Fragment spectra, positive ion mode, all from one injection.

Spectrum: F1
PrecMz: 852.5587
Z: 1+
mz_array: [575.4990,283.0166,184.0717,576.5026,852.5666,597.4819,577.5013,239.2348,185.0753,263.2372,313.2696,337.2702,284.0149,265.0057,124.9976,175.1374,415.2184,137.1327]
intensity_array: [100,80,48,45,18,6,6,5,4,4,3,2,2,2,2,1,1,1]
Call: Level 3: PI 34:2 | C43H79O13P | [M+NH4]+. Sum composition; the individual chains are not resolved. Retention 9.9 min.
Assigned peaks: 852.5666 C43H83NO13P+ precursor | 283.0166 C15H8O4P+

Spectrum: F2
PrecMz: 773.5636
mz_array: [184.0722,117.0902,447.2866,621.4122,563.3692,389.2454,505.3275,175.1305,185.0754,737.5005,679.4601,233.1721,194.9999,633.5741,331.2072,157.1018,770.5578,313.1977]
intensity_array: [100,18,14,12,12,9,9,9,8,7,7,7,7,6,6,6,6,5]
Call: No confident match or formula. Retention 10.1 min.

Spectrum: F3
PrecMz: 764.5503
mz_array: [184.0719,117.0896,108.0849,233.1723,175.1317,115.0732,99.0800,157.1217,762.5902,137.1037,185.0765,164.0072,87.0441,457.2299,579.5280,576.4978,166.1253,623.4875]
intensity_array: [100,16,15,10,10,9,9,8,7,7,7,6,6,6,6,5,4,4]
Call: Unknown. Retention 10.1 min.

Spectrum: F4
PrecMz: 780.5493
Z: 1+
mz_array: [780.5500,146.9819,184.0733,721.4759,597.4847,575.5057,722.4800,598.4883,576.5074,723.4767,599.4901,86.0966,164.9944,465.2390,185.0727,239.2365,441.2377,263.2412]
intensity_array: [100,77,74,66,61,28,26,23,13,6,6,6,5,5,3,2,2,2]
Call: Ion formula C42H80NNaO8P+; adduct and structure open. Confidence 0.98. Retention 13.1 min.
Assigned peaks: 780.5500 C42H80NNaO8P+ precursor | 721.4759 C39H71NaO8P+ loss of C3H9N | 575.5057 C37H67O4+ | 465.2390 C23H39NaO6P+ | 146.9819 C2H5NaO4P+ | 86.0966 C5H12N+

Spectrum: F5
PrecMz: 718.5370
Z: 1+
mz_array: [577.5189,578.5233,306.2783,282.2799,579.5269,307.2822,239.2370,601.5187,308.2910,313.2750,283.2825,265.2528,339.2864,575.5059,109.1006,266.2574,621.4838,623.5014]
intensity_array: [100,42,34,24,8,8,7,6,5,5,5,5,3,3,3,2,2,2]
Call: Level 3: PE 34:1 | C39H76NO8P | [M+H]+. Retention 13.1 min.
Assigned peaks: 577.5189 C37H69O4+ | 313.2750 C19H37O3+ | 306.2783 C20H36NO+ | 282.2799 C18H36NO+ | 265.2528 C18H33O+ | 239.2370 C16H31O+

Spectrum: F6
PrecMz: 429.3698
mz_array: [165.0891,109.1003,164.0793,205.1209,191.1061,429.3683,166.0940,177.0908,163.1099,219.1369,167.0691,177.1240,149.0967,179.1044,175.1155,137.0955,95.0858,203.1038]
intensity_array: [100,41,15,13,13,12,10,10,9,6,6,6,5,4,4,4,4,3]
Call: Not annotated. Retention 9.8 min.

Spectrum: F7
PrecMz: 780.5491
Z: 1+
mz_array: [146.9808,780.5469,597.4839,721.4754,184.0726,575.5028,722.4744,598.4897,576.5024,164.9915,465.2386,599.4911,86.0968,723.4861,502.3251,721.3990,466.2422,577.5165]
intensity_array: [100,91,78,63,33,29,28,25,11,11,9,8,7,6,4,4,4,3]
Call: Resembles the [M+Na]+ spectrum of PC 34:1 (m/z 782.5670); the precursor differs by -H2. So [M+Na]+ of C42H80NO8P. Most simply two fewer hydrogens (one more ring or double bond), position undetermined. The formula is firmer than the structure. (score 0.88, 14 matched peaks). Retention 13.0 min.
Assigned peaks: 780.5469 C42H80NNaO8P+ precursor | 722.4744 C38H70NNaO8P+ loss of C4H10 | 721.4754 C39H71NaO8P+ loss of C3H9N | 465.2386 C23H39NaO6P+

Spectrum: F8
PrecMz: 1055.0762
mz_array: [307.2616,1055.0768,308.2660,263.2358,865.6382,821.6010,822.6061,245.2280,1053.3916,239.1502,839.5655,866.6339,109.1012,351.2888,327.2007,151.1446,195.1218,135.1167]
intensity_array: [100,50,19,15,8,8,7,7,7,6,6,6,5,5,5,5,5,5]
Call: Unassigned. Retention 12.7 min.

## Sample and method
Source given for the study: food metagenome
Instrument: maXis
Preparation in this study: Ethanol extraction of food samples; C18 reversed-phase UHPLC on a Bruker maXis Impact, positive-mode LC-MS/MS.
Method: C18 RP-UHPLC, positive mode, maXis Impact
Extract: ethanol
Food group: Other_meats_based_zoo
Material: crocadilian diet - Large 95
Title: GFOP - Food - Plate15 grain
